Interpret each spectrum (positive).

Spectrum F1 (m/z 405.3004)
(145.1012 9) <C11H13+>|(159.1169 12) <C12H15+>|(199.1482 11) <C15H19+>|(209.1328 10) <C16H17+>|(213.1638 17) <C16H21+>|
(227.1433 13)|(319.2420 15) <C24H31+>|(337.2526 19) <C24H33O+>|(369.2790 100) <C25H37O2+>|(387.2891 11) <C25H39O3+>
Interpretation: The ion is C25H41O4+. Likely class: Steroids and steroid derivatives. Confidence 1.00. Eluted at 6.4 min.

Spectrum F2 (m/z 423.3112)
(115.0756 9) <C6H11O2+>|(159.1169 11) <C12H15+>|(199.1482 11) <C15H19+>|(209.1326 12) <C16H17+>|(213.1638 13) <C16H21+>|
(227.1433 12) <C16H19O+>|(319.2420 16) <C24H31+>|(337.2525 20) <C24H33O+>|(369.2789 100) <C25H37O2+>|(387.2889 14) <C25H39O3+>
Interpretation: [M+H]+ of Cholic Acid, Methyl Ester (C25H42O5); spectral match. COC(=O)CCC(C)C1CCC2C3C(O)CC4CC(O)CCC4(C)C3CC(O)C12C. Eluted at 6.4 min.

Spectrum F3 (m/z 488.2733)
(83.0859 9) <C6H11+>|(95.0861 11) <C7H11+>|(120.9665 76)|(121.1013 8) <C9H13+>|(164.0085 66) <C2H8NNaO4P+>|
(325.2739 91) <C20H37O3+>|(427.2218 11) <C20H37NaO6P+>|(445.2329 100) <C20H39NaO7P+>|(447.2988 41)|(488.2733 44) <C22H44NNaO7P+ precursor>
Interpretation: Ion C22H44NNaO7P+, likely [M+Na]+ of C22H44NO7P; structure open. Confidence 0.97. Eluted at 6.3 min.

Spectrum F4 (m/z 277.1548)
(86.0971 20) <C5H12N+>|(89.0604 13)|(107.0498 19) <C7H7O+>|(120.0812 27) <C8H10N+>|(136.0760 49) <C8H10NO+>|
(147.0443 12) <C9H7O2+>|(157.1010 14) <C12H13+>|(165.0546 14) <C9H9O3+>|(180.1021 52) <C10H14NO2+>|(277.1552 100) <C15H21N2O3+ precursor>
Interpretation: The ion is C15H21N2O3+. Likely class: Carboxylic acids and derivatives. Confidence 0.98. Eluted at 6.4 min.
Ranked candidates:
  Cyclo(Tyr-Leu), CC(C)CC1NC(=O)C(Cc2ccc(O)cc2)NC1=O as [M+H]+: 0.22
  CCC(C)C1NC(=O)C(Cc2ccc(O)cc2)NC1=O as [M+H]+: 0.12
  H-Leu-Tyr-OH, CC(C)CC(N)C(=O)NC(Cc1ccc(O)cc1)C(=O)O as [M+H-H2O]+: 0.04
  none of these: 0.62

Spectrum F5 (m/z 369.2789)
(107.0860 10) <C8H11+>|(115.0757 11) <C6H11O2+>|(145.1013 11) <C11H13+>|(159.1169 13) <C12H15+>|(199.1483 13) <C15H19+>|
(213.1639 17) <C16H21+>|(227.1434 12) <C16H19O+>|(319.2422 12) <C24H31+>|(337.2527 14) <C24H33O+>|(369.2791 100) <C25H37O2+ precursor>
Interpretation: The ion is C25H37O2+. Likely class: Steroids and steroid derivatives. Confidence 1.00. Eluted at 6.4 min.

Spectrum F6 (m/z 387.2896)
(115.0738 10)|(159.1169 11) <C12H15+>|(199.1482 13) <C15H19+>|(209.1327 14) <C16H17+>|(213.1637 14) <C16H21+>|
(227.1433 17) <C16H19O+>|(319.2420 19) <C24H31+>|(337.2526 21) <C24H33O+>|(369.2790 100) <C25H37O2+>|(387.2894 11) <C25H39O3+ precursor>
Interpretation: The ion is C25H39O3+. Likely class: Steroids and steroid derivatives. Confidence 1.00. Eluted at 6.4 min.

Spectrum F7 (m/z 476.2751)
(120.9665 11)|(195.0031 9) <C3H9NaO6P+>|(313.2739 32) <C19H37O3+>|(415.2224 26) <C19H37NaO6P+>|(433.2330 100) <C19H39NaO7P+>|
(476.2751 23) <C21H44NNaO7P+ precursor>
Interpretation: Lipid LPE 16:0 (C21H44NO7P, [M+Na]+), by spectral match. Compound class: lysophosphatidylethanolamine. Eluted at 6.4 min.

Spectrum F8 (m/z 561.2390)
(364.1487 12) <C26H19FN+>|(394.1610 9)|(424.1700 41)|(456.1974 50) <C29H27FNO3+>|(470.1767 8) <C29H25FNO4+>|
(474.2073 34)|(488.1869 15) <C29H27FNO5+>|(502.2029 12) <C30H29FNO5+>|(520.2126 100) <C30H31FNO6+>|(543.2286 10) <C32H32FN2O5+>
Interpretation: Formula only (level 4): ion C32H34FN2O6+; adduct uncertain. Eluted at 6.2 min.

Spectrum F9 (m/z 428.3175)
(90.0556 100) <C3H8NO2+>|(135.1170 14) <C10H15+>|(172.0967 19) <C8H14NO3+>|(211.1480 17) <C16H19+>|(215.1796 22) <C16H23+>|
(225.1644 16) <C17H21+>|(229.1591 17) <C16H21O+>|(321.2578 49) <C24H33+>|(339.2686 60) <C24H35O+>|(428.3165 100) <C27H42NO3+ precursor>
Interpretation: The ion is C27H42NO3+. Likely class: Steroids and steroid derivatives. Confidence 1.00. Eluted at 6.3 min.

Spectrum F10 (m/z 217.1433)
(81.0705 23) <C6H9+>|(93.0704 20) <C7H9+>|(95.0860 11) <C7H11+>|(97.1017 21) <C7H13+>|(107.0859 12) <C8H11+>|
(111.1172 16) <C8H15+>|(121.1015 80) <C9H13+>|(139.1118 100) <C9H15O+>|(149.0961 21) <C10H13O+>|(217.1435 46) <C11H21O4+ precursor>
Interpretation: C11H20O4, [M+H]+: 10-Methoxy-10-oxodecanoic acid or an isomer (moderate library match). COC(=O)CCCCCCCCC(=O)O In shorthand, FA 10:1;O2 methyl ester. Eluted at 6.3 min.

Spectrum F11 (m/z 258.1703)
(85.0654 16) <C5H9O+>|(86.0970 100) <C5H12N+>|(146.1176 30) <C7H16NO2+>|(170.1540 5) <C10H20NO+>|(198.1489 36) <C11H20NO2+>
Interpretation: Ion C13H24NO4+, likely [M+H]+ of C13H23NO4; structure open. Likely class: Carboxylic acids and derivatives. Confidence 0.95. Eluted at 6.3 min.

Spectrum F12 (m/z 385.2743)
(115.0759 15) <C6H11O2+>|(197.1327 26) <C15H17+>|(211.1483 17) <C16H19+>|(227.1428 16) <C16H19O+>|(317.2286 23)|
(335.2366 60) <C24H31O+>|(344.0920 27)|(353.2492 35) <C24H33O2+>|(367.2636 78) <C25H35O2+>|(385.2749 100) <C25H37O3+ precursor>
Interpretation: Precursor ion composition C25H37O3+; no structure assigned. Eluted at 6.2 min.

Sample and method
Organism or sample type: Alteromonas
Mass spectrometer: Q Exactive
Method: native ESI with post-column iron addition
Genotype: wild type
Medium: iron-supplemented medium
Extract: PPL SPE, acidified to pH 2
Dataset: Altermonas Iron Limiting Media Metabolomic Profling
